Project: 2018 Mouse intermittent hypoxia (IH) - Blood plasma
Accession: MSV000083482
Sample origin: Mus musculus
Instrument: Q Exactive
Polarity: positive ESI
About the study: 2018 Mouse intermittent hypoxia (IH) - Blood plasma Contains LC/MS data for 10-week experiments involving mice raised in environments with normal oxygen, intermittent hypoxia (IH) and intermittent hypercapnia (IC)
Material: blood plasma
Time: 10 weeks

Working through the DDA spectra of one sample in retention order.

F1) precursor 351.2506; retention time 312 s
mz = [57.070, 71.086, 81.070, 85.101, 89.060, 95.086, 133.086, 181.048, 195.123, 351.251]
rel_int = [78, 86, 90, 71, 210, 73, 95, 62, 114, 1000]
ann = ["C4H9+", "C5H11+", "C6H9+", "C6H13+", "", "C7H11+", "", "C7H10NaO4+ loss of C12H26", "", "precursor"]
Assignment: C19H36NaO4+; most likely C19H36O4 as [M+Na]+. No structure assigned. (p = 0.92)

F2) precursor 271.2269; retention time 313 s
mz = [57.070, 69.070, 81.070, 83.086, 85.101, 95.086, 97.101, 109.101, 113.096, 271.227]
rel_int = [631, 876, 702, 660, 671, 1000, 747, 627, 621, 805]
ann = ["C4H9+", "C5H9+", "C6H9+ loss of C10H22O3", "C6H11+ loss of C10H20O3", "C6H13+ loss of C10H18O3", "C7H11+ loss of C9H20O3", "C7H13+ loss of C9H18O3", "C8H13+ loss of C8H18O3", "C7H13O+ loss of C9H18O2", "precursor"]
Assignment: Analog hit: FA 18:2;O | [M+H]+ | delta -26.0157 | -C2H2. That gives C16H30O3 ([M+H]+). Probably C2H2 fewer; the site is not known. The scaffold is a hypothesis.

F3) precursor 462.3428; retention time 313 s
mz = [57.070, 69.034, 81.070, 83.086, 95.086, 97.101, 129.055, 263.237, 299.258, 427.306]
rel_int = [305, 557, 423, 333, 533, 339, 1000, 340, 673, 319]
ann = ["C4H9+", "C4H5O+", "C6H9+", "C6H11+", "C7H11+", "C7H13+", "C6H9O3+", "", "C18H35O3+ loss of C6H13NO4", "C24H43O6+ loss of H2O + NH3"]
Assignment: C24H48NO7+; most likely C24H44O7 as [M+NH4]+. No structure assigned. (p = 1.00).
Possible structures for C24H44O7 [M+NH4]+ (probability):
  9-(5-carboxypentanoyloxy)-10-hydroxyoctadecanoic acid, CCCCCCCCC(O)C(CCCCCCCC(=O)O)OC(=O)CCCCC(=O)O (0.06)
  CCCCCCCCC1OC1CCCCCCCC(=O)OCC(O)C1OCC(O)C1O (in silico) (0.04)
  CCCCCCCCC1OC1CCCCCCCC(=O)OC(CO)C1OCC(O)C1O (in silico) (0.03)
  none of these (0.87)

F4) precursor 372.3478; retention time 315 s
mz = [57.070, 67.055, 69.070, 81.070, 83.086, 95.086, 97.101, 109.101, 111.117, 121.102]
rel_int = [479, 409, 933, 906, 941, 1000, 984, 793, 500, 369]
ann = ["C4H9+", "C5H7+", "C5H9+", "C6H9+", "C6H11+", "C7H11+", "C7H13+", "C8H13+", "C8H15+", "C9H13+"]
Assignment: Ion formula C22H46NO3+; adduct and structure open. (p = 0.99)

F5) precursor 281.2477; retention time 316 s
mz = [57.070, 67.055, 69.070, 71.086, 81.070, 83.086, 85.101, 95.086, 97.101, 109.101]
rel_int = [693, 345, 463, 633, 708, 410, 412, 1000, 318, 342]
ann = ["C4H9+", "C5H7+", "C5H9+", "C5H11+", "C6H9+", "C6H11+ loss of C12H22O2", "C6H13+ loss of C12H20O2", "C7H11+ loss of C11H22O2", "C7H13+ loss of C11H20O2", "C8H13+ loss of C10H20O2"]
Assignment: Ion formula C18H33O2+; adduct and structure open. (p = 1.00)

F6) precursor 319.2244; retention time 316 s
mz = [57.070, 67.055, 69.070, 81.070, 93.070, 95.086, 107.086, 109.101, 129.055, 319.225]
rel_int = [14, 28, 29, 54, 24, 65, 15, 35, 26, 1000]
ann = ["C4H9+", "C5H7+", "C5H9+", "C6H9+", "C7H9+", "C7H11+", "C8H11+", "C8H13+", "C6H9O3+ loss of C12H23Na", "precursor"]
Assignment: Ion formula C18H32NaO3+; adduct and structure open. This ion alone may not settle the call. (p = 0.93)

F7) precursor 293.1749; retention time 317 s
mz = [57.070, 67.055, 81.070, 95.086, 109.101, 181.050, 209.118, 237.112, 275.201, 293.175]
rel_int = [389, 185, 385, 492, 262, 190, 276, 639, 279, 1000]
ann = ["C4H9+", "C5H7+", "C6H9+", "C7H11+ loss of C10H14O4", "C8H13+ loss of C9H12O4", "C9H9O4+ loss of C8H16", "C12H17O3+ loss of C5H8O", "C13H17O4+ loss of C4H8", "", "precursor"]
Assignment: Ion formula C17H25O4+; adduct and structure open. (p = 0.98)

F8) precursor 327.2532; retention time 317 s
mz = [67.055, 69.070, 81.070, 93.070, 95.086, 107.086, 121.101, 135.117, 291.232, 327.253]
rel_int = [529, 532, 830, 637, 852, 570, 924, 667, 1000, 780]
ann = ["C5H7+", "C5H9+", "C6H9+", "C7H9+", "C7H11+", "C8H11+", "C9H13+", "C10H15+ loss of C9H20O4", "C19H31O2+ loss of 2 H2O", "precursor"]
Assignment: Ion formula C19H35O4+; adduct and structure open. (p = 1.00)

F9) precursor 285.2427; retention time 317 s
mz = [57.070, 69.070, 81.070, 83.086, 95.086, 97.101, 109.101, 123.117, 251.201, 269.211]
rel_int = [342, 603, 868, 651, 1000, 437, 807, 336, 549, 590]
ann = ["C4H9+", "C5H9+", "C6H9+", "C6H11+", "C7H11+ loss of C10H22O3", "C7H13+ loss of C10H20O3", "C8H13+ loss of C9H20O3", "C9H15+ loss of C8H18O3", "", ""]
Assignment: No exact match. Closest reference: FA 18:1 ([M+H]+ 283.2632), shifted by +1.9793 (+O -CH2). Formula C17H32O3, [M+H]+. The scaffold is a hypothesis.

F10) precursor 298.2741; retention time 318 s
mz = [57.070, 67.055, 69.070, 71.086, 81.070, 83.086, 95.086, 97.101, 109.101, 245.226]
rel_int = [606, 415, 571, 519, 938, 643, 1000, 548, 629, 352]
ann = ["C4H9+", "C5H7+", "C5H9+", "C5H11+", "C6H9+", "C6H11+", "C7H11+", "C7H13+", "C8H13+ loss of C10H23NO2", "C18H29+ loss of 2 H2O + NH3"]
Assignment: Ion formula C18H36NO2+; adduct and structure open. (p = 1.00)

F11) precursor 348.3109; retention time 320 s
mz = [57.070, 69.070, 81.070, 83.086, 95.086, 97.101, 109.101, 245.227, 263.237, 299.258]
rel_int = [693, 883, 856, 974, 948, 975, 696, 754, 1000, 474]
ann = ["C4H9+", "C5H9+", "C6H9+", "C6H11+", "C7H11+", "C7H13+", "C8H13+", "C18H29+ loss of CH13NO4", "C18H31O+ loss of CH11NO3", "C18H35O3+ loss of CH7NO"]
Assignment: C19H42NO4+; most likely C19H38O4 as [M+NH4]+. No structure assigned. Likely class: Fatty Acyls. (p = 0.99).
Possible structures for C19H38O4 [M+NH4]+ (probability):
  9-hydroxy-10-methoxyoctadecanoic acid, CCCCCCCCC(OC)C(O)CCCCCCCC(=O)O (0.23)
  methyl 9,18-dihydroxyoctadecanoate, COC(=O)CCCCCCCC(O)CCCCCCCCCO (0.08)
  10-hydroxy-9-methoxyoctadecanoic acid, CCCCCCCCC(O)C(CCCCCCCC(=O)O)OC (0.07)
  methyl 10,18-dihydroxyoctadecanoate, COC(=O)CCCCCCCCC(O)CCCCCCCCO (0.04)
  none of these (0.58)

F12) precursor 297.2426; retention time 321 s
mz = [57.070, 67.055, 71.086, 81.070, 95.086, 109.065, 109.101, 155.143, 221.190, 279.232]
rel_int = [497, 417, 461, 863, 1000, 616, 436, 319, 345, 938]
ann = ["C4H9+", "C5H7+", "C5H11+", "C6H9+", "C7H11+", "C7H9O+ loss of C11H24O2", "C8H13+ loss of C10H20O3", "C10H19O+ loss of C8H14O2", "C15H25O+ loss of C3H8O2", "C18H31O2+ loss of H2O"]
Assignment: Ion formula C18H33O3+; adduct and structure open. (p = 1.00)

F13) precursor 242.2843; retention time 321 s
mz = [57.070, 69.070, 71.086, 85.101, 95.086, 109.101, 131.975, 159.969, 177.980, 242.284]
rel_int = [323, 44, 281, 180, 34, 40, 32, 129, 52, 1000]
ann = ["C4H9+ loss of C12H27N", "C5H9+ loss of C11H27N", "C5H11+ loss of C11H25N", "C6H13+ loss of C10H23N", "", "", "", "", "", "precursor"]
Assignment: Ion formula C16H36N+; adduct and structure open. Likely class: Organonitrogen compounds. (p = 1.00)

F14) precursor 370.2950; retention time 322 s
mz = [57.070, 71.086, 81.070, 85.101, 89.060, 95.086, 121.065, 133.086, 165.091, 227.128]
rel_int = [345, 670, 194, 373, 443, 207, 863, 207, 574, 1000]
ann = ["C4H9+", "C5H11+", "C6H9+", "C6H13+", "", "C7H11+", "C8H9O+", "", "C10H13O2+", "C12H19O4+ loss of C9H21N"]
Assignment: C21H40NO4+; most likely C21H36O4 as [M+NH4]+. No structure assigned. Likely class: Phenol ethers. (p = 0.94).
Possible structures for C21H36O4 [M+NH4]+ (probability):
  CCCCCCC(C)(C)c1ccc(OCCOCCOCCO)cc1 (0.30)
  none of these (0.70)

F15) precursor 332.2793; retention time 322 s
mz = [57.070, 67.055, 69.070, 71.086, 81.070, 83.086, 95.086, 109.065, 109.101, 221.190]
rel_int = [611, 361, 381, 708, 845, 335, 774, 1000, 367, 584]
ann = ["C4H9+", "C5H7+", "C5H9+", "C5H11+", "C6H9+", "C6H11+", "C7H11+", "C7H9O+", "C8H13+", "C15H25O+ loss of C3H13NO3"]
Assignment: C18H38NO4+; most likely C18H34O4 as [M+NH4]+. No structure assigned. (p = 0.90)

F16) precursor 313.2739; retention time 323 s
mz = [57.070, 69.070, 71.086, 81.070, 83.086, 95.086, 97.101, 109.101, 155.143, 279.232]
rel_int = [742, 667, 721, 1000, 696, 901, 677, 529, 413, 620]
ann = ["C4H9+", "C5H9+", "C5H11+", "C6H9+", "C6H11+", "C7H11+", "C7H13+", "C8H13+", "C10H19O+ loss of C9H18O2", "C18H31O2+ loss of CH6O"]
Assignment: Ion formula C19H37O3+; adduct and structure open. Likely class: Fatty Acyls. (p = 1.00)

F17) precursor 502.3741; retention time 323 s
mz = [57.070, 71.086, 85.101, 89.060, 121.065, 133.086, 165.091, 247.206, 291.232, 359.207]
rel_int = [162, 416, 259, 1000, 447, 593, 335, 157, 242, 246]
ann = ["C4H9+", "C5H11+", "C6H13+", "", "C8H9O+", "", "C10H13O2+", "C17H27O+", "", "C18H31O7+ loss of C9H21N"]
Assignment: Ion formula C27H52NO7+; adduct and structure open. (p = 1.00)

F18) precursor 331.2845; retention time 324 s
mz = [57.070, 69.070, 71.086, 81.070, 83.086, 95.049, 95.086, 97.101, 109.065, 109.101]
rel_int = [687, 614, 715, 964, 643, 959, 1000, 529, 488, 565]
ann = ["C4H9+", "C5H9+", "C5H11+", "C6H9+", "C6H11+", "C6H7O+", "C7H11+", "C7H13+", "C7H9O+", "C8H13+"]
Assignment: C19H39O4+; most likely C19H38O4 as [M+H]+. No structure assigned. (p = 1.00)

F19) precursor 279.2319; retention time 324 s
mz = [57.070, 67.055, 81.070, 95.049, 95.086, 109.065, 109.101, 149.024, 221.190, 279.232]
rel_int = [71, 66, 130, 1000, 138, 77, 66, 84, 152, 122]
ann = ["C4H9+", "C5H7+", "C6H9+ loss of C12H22O2", "C6H7O+ loss of C12H24O", "C7H11+ loss of C11H20O2", "C7H9O+ loss of C11H22O", "C8H13+ loss of C10H18O2", "", "C15H25O+ loss of C3H6O", "precursor"]
Assignment: Ion formula C18H31O2+; adduct and structure open. (p = 0.92)

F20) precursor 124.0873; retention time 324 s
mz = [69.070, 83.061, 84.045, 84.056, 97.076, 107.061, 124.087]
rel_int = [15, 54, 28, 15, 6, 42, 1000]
ann = ["C5H9+ loss of CHN3", "C4H7N2+ loss of C2H3N", "", "C3H6N3+ loss of C3H4", "C5H9N2+ loss of HCN", "C6H7N2+ loss of NH3", "precursor"]
Assignment: Ion formula C6H10N3+; adduct and structure open. Likely class: Diazines. (p = 1.00)

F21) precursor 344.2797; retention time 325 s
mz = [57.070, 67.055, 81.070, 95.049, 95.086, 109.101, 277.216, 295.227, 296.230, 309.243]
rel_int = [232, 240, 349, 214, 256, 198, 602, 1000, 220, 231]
ann = ["C4H9+", "C5H7+", "C6H9+", "C6H7O+", "C7H11+", "C8H13+", "C18H29O2+ loss of CH9NO2", "C18H31O3+ loss of CH7NO", "", "C19H33O3+ loss of H2O + NH3"]
Assignment: C19H38NO4+; most likely C19H34O4 as [M+NH4]+. No structure assigned. Likely class: Fatty Acyls. (p = 0.92)

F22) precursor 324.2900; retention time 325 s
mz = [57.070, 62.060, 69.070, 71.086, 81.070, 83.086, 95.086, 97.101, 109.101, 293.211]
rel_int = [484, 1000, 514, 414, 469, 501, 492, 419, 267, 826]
ann = ["C4H9+", "C2H8NO+", "C5H9+", "C5H11+", "C6H9+", "C6H11+", "C7H11+", "C7H13+", "C8H13+", ""]
Assignment: Lipid: NAE 18:2 (C20H37NO2, [M+H]+).

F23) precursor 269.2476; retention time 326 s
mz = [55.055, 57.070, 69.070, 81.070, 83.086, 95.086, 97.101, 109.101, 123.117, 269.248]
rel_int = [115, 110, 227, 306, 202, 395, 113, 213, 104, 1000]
ann = ["C4H7+", "C4H9+", "C5H9+", "C6H9+ loss of C11H24O2", "C6H11+ loss of C11H22O2", "C7H11+ loss of C10H22O2", "C7H13+ loss of C10H20O2", "C8H13+ loss of C9H20O2", "C9H15+ loss of C8H18O2", "precursor"]
Assignment: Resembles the [M+H]+ spectrum of FA 16:1 (m/z 255.2319); the precursor differs by +CH2. That gives C17H32O2 ([M+H]+). Reads as one more CH2 (methylated form or homolog). Treat the relationship as a lead only.

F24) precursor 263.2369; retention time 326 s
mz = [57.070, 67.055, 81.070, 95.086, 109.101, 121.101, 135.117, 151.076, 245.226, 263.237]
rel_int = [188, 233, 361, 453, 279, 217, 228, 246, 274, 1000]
ann = ["C4H9+", "C5H7+ loss of C13H24O", "C6H9+ loss of C12H22O", "C7H11+ loss of C11H20O", "C8H13+ loss of C10H18O", "C9H13+ loss of C9H18O", "C10H15+ loss of C8H16O", "", "C18H29+ loss of H2O", "precursor"]
Assignment: Ion formula C18H31O+; adduct and structure open. Likely class: Fatty Acyls. (p = 1.00)

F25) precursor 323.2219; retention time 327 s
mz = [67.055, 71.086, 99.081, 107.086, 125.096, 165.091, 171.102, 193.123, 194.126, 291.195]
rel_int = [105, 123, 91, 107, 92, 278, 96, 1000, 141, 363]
ann = ["C5H7+", "C5H11+", "C6H11O+", "C8H11+", "C8H13O+ loss of C11H18O3", "C10H13O2+ loss of C9H18O2", "C9H15O3+ loss of C10H16O", "C12H17O2+ loss of C7H14O2", "", "C18H27O3+ loss of CH4O"]
Assignment: C19H31O4+; most likely C19H30O4 as [M+H]+. No structure assigned. (p = 0.94)

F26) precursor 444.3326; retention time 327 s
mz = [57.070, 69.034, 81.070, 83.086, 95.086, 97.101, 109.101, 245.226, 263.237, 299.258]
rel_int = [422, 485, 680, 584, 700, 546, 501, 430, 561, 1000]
ann = ["C4H9+", "C4H5O+", "C6H9+", "C6H11+", "C7H11+", "C7H13+", "C8H13+", "", "C18H31O+ loss of C6H15NO5", "C18H35O3+ loss of C6H11NO3"]
Assignment: C24H46NO6+; most likely C24H42O6 as [M+NH4]+. No structure assigned. (p = 0.99).
Possible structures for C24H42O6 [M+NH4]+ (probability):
  CCCCCCCCC1OC1CCCCCCCC(=O)OC1COC2C(O)COC12 (in silico) (0.11)
  CCCCCCC(O)CC=CCCCCCCCC(=O)OC1COC2C(O)COC12 (0.07)
  none of these (0.82)

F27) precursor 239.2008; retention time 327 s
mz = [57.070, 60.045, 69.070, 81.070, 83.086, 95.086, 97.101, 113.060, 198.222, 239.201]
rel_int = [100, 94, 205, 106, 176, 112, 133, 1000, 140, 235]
ann = ["C4H9+ loss of C11H18O2", "", "C5H9+ loss of C10H18O2", "C6H9+ loss of C9H18O2", "C6H11+ loss of C9H16O2", "C7H11+ loss of C8H16O2", "C7H13+ loss of C8H14O2", "C6H9O2+ loss of C9H18", "", "precursor"]
Assignment: C15H27O2+; most likely C15H26O2 as [M+H]+. No structure assigned. (p = 0.80)

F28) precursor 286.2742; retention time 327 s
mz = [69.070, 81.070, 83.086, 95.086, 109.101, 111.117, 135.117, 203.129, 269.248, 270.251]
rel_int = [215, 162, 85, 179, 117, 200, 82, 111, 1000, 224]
ann = ["C5H9+", "C6H9+", "C6H11+", "C7H11+ loss of C10H25NO2", "C8H13+ loss of C9H23NO2", "C8H15+ loss of C9H21NO2", "C10H15+ loss of C7H21NO2", "", "C17H33O2+ loss of NH3", ""]
Assignment: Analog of Heptadecanoyl Ethanolamide (CCCCCCCCCCCCCCCCC(=O)NCCO); mass difference -28.0313, -C2H4. Formula C17H35NO2, [M+H]+. Treat the relationship as a lead only.

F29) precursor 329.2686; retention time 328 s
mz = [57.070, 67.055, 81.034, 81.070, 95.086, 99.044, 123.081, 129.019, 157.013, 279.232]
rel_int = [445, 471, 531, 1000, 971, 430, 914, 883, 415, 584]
ann = ["C4H9+", "C5H7+", "C5H5O+", "C6H9+", "C7H11+", "C5H7O2+", "C8H11O+", "", "", "C18H31O2+ loss of CH6O2"]
Assignment: C19H37O4+; most likely C19H36O4 as [M+H]+. No structure assigned. (p = 0.80)

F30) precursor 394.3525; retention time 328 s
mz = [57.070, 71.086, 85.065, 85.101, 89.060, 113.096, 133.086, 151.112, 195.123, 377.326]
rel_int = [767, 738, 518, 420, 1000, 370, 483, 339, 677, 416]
ann = ["C4H9+", "C5H11+", "C5H9O+", "C6H13+", "", "C7H13O+", "", "C10H15O+", "C8H19O5+ loss of C13H29N", "C21H45O5+ loss of NH3"]
Assignment: C21H48NO5+; most likely C21H44O5 as [M+NH4]+. No structure assigned. Likely class: Organooxygen compounds. (p = 0.95).
Possible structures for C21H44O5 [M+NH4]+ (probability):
  2-[2-[2-(2-tridecoxyethoxy)ethoxy]ethoxy]ethanol, CCCCCCCCCCCCCOCCOCCOCCOCCO (0.30)
  2-[2-[2-[2-(11-methyldodecoxy)ethoxy]ethoxy]ethoxy]ethanol, CC(C)CCCCCCCCCCOCCOCCOCCOCCO (0.05)
  none of these (0.65)

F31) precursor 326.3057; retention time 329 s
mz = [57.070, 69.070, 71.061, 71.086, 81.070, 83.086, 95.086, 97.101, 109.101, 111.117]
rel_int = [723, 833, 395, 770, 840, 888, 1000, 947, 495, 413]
ann = ["C4H9+", "C5H9+", "", "C5H11+", "C6H9+", "C6H11+", "C7H11+", "C7H13+", "C8H13+", "C8H15+"]
Assignment: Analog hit: FA 18:1 amide | [M+H]+ | delta +44.0262 | +C2H4O. Ion C20H40NO2+, neutral C20H39NO2. Treat the relationship as a lead only.

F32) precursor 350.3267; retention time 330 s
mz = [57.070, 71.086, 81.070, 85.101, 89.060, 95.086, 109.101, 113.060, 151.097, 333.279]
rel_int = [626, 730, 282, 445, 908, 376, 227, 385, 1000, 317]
ann = ["C4H9+", "C5H11+", "C6H9+", "C6H13+", "", "C7H11+", "C8H13+", "C6H9O2+", "C6H15O4+ loss of C13H29N", ""]
Assignment: C19H44NO4+; most likely C19H40O4 as [M+NH4]+. No structure assigned. Likely class: Organooxygen compounds. (p = 0.92).
Possible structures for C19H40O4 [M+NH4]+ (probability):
  2-[2-(2-tridecoxyethoxy)ethoxy]ethanol, CCCCCCCCCCCCCOCCOCCOCCO (0.44)
  2-[2-[2-(11-methyldodecoxy)ethoxy]ethoxy]ethanol, CC(C)CCCCCCCCCCOCCOCCOCCO (0.04)
  none of these (0.52)

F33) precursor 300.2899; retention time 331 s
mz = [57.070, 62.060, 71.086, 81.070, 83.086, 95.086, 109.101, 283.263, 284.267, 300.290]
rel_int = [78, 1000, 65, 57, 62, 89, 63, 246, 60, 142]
ann = ["C4H9+", "C2H8NO+", "C5H11+", "C6H9+", "C6H11+", "C7H11+", "C8H13+ loss of C10H25NO2", "C18H35O2+ loss of NH3", "", "precursor"]
Assignment: [M+H]+, C18H37NO2, C(CCCCCCCCCCC)CCCC(=O)NCCO, Palmitoylethanolamide [level 2] Chain isomers are possible. (Carboximidic acids and derivatives)

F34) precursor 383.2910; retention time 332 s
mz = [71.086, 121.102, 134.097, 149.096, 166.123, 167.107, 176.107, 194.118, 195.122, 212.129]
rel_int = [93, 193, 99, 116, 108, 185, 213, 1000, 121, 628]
ann = ["C5H11+", "C9H13+", "C9H12N+", "C10H13O+", "C10H16NO+", "C10H15O2+", "C11H14NO+", "C11H16NO2+ loss of C10H23NO2", "", "C11H18NO3+ loss of C10H21NO"]
Assignment: C21H39N2O4+; most likely C21H35NO4 as [M+NH4]+. No structure assigned. (p = 0.97)

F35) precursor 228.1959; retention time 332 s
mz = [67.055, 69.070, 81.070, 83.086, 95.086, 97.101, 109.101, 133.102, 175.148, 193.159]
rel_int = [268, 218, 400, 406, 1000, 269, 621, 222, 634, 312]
ann = ["C5H7+ loss of C8H19NO2", "C5H9+ loss of C8H17NO2", "C6H9+ loss of C7H17NO2", "C6H11+ loss of C7H15NO2", "C7H11+ loss of C6H15NO2", "C7H13+ loss of C6H13NO2", "C8H13+ loss of C5H13NO2", "C10H13+ loss of C3H13NO2", "C13H19+ loss of 2 H2O + NH3", "C13H21O+ loss of H2O + NH3"]
Assignment: Ion formula C13H26NO2+; adduct and structure open. Likely class: Fatty Acyls. (p = 1.00)

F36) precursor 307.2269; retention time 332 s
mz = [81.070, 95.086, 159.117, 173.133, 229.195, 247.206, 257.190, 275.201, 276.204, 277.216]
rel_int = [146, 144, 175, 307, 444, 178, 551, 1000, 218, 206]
ann = ["C6H9+", "C7H11+", "C12H15+ loss of C7H16O3", "C13H17+ loss of C6H14O3", "C17H25+ loss of C2H6O3", "C17H27O+ loss of C2H4O2", "C18H25O+ loss of CH6O2", "C18H27O2+ loss of CH4O", "", "C18H29O2+ loss of CH2O"]
Assignment: Ion formula C19H31O3+; adduct and structure open. (p = 1.00).
Possible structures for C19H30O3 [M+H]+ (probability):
  CCC=CCC1=C(CCCCCCCC(=O)OC)CCC1=O (in silico) (0.08)
  CCCCC=CC1=C(CCCCCCC(=O)OC)C(=O)CC1 (0.05)
  CCCC=CC1=C(CCCCCCCC(=O)OC)C(=O)CC1 (0.05)
  none of these (0.82)

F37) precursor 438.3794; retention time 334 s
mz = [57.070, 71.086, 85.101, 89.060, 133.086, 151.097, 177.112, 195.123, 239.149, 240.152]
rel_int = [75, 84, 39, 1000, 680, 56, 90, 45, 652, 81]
ann = ["C4H9+", "C5H11+", "", "", "", "C6H15O4+", "", "C8H19O5+", "C10H23O6+ loss of C13H29N", ""]
Assignment: C23H52NO6+; most likely C23H48O6 as [M+NH4]+. No structure assigned. (p = 0.96).
Possible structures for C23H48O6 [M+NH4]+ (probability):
  2-[2-[2-[2-(2-tridecoxyethoxy)ethoxy]ethoxy]ethoxy]ethanol, CCCCCCCCCCCCCOCCOCCOCCOCCOCCO (0.22)
  CCCCCCCCCCCC(C)OCCOCCOCCOCCOCCO (in silico) (0.05)
  none of these (0.73)

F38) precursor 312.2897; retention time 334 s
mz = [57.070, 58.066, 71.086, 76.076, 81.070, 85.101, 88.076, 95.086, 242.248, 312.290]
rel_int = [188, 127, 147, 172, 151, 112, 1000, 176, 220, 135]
ann = ["C4H9+", "", "C5H11+", "", "C6H9+", "C6H13+", "C4H10NO+", "C7H11+", "", "precursor"]
Assignment: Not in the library, but it fragments like C15-HSL (CCCCCCCCCCCCCCC(=O)NC1CCOC1=O) offset by -13.9793 = +H2 -O. That gives C19H37NO2 ([M+H]+). The link is tentative.
